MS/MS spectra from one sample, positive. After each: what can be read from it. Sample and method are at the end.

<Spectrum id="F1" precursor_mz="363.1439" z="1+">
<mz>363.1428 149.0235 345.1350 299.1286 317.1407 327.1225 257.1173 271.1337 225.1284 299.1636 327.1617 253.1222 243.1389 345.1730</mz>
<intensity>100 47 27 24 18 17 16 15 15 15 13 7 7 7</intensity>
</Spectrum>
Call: Ion formula C19H23O7+; adduct and structure open. Confidence 0.99. Retention 4.7 min.
Assigned peaks: 149.0235: C8H5O3+ | 225.1284: C16H17O+ | 243.1389: C16H19O2+ | 253.1222: C17H17O2+ | 257.1173: C16H17O3+ | 271.1337: C17H19O3+ (loss of C2H4O4) | 299.1286: C18H19O4+ (loss of CH2O2 + H2O) | 327.1225: C19H19O5+ (loss of 2 H2O) | 345.1350: C19H21O6+ (loss of H2O) | 363.1428: C19H23O7+ precursor

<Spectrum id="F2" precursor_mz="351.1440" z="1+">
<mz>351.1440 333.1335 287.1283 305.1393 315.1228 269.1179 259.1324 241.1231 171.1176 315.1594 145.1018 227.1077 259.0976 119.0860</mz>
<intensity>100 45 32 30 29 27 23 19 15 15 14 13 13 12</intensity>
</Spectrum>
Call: Ion formula C18H23O7+; adduct and structure open. Confidence 0.99. Retention 4.7 min.
Assigned peaks: 119.0860: C9H11+ | 145.1018: C11H13+ | 171.1176: C13H15+ | 227.1077: C15H15O2+ | 241.1231: C16H17O2+ | 259.0976: C15H15O4+ (loss of C3H8O3) | 259.1324: C16H19O3+ (loss of C2H4O4) | 269.1179: C17H17O3+ (loss of CH6O4) | 287.1283: C17H19O4+ (loss of CH2O2 + H2O) | 305.1393: C17H21O5+ (loss of CH2O2) | 315.1228: C18H19O5+ (loss of 2 H2O) | 333.1335: C18H21O6+ (loss of H2O) | 351.1440: C18H23O7+ precursor

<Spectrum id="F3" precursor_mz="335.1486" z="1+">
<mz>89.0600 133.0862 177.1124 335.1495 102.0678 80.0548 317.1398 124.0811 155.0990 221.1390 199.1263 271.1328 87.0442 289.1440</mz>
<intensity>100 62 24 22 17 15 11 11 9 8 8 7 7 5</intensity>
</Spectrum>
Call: Ion formula C18H23O6+; adduct and structure open. Confidence 0.96. Retention 4.7 min.
Assigned peaks: 87.0442: C4H7O2+ | 89.0600: C4H9O2+ | 133.0862: C6H13O3+ | 177.1124: C8H17O4+ | 271.1328: C17H19O3+ (loss of CH2O2 + H2O) | 289.1440: C17H21O4+ (loss of CH2O2) | 317.1398: C18H21O5+ (loss of H2O) | 335.1495: C18H23O6+ precursor

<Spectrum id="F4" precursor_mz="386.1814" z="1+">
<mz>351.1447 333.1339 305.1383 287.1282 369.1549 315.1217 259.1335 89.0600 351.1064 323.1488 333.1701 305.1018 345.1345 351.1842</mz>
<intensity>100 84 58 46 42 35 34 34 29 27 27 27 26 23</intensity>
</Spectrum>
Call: Ion C18H28NO8+, likely [M+NH4]+ of C18H24O8; structure open. Confidence 0.95. Retention 4.7 min.
Assigned peaks: 89.0600: C4H9O2+ | 259.1335: C16H19O3+ | 287.1282: C17H19O4+ (loss of CH9NO4) | 305.1018: C16H17O6+ (loss of C2H11NO2) | 305.1383: C17H21O5+ (loss of CH7NO3) | 323.1488: C17H23O6+ (loss of CH5NO2) | 333.1339: C18H21O6+ (loss of 2 H2O + NH3) | 351.1447: C18H23O7+ (loss of H2O + NH3) | 369.1549: C18H25O8+ (loss of NH3)

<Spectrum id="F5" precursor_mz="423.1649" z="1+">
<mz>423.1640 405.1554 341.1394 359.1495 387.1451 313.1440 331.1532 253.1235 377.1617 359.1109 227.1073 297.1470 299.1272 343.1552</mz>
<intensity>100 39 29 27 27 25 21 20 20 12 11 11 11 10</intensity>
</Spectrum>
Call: Ion C21H27O9+, likely [M+H]+ of C21H26O9; structure open. Confidence 0.90. Retention 4.8 min.
Assigned peaks: 227.1073: C15H15O2+ | 253.1235: C17H17O2+ | 299.1272: C18H19O4+ | 313.1440: C19H21O4+ | 331.1532: C19H23O5+ (loss of C2H4O4) | 341.1394: C20H21O5+ (loss of CH6O4) | 343.1552: C20H23O5+ (loss of CH4O4) | 359.1495: C20H23O6+ (loss of CH2O2 + H2O) | 377.1617: C20H25O7+ (loss of CH2O2) | 387.1451: C21H23O7+ (loss of 2 H2O) | 405.1554: C21H25O8+ (loss of H2O) | 423.1640: C21H27O9+ precursor

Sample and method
Source given for the study: environmental samples
Acquired on: Q-Exactive
Preparation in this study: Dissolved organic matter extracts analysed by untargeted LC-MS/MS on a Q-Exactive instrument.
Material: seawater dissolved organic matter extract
Method: Q-Exactive LC-MS/MS
Study: DOM Scripps Pier - 02162016
MassIVE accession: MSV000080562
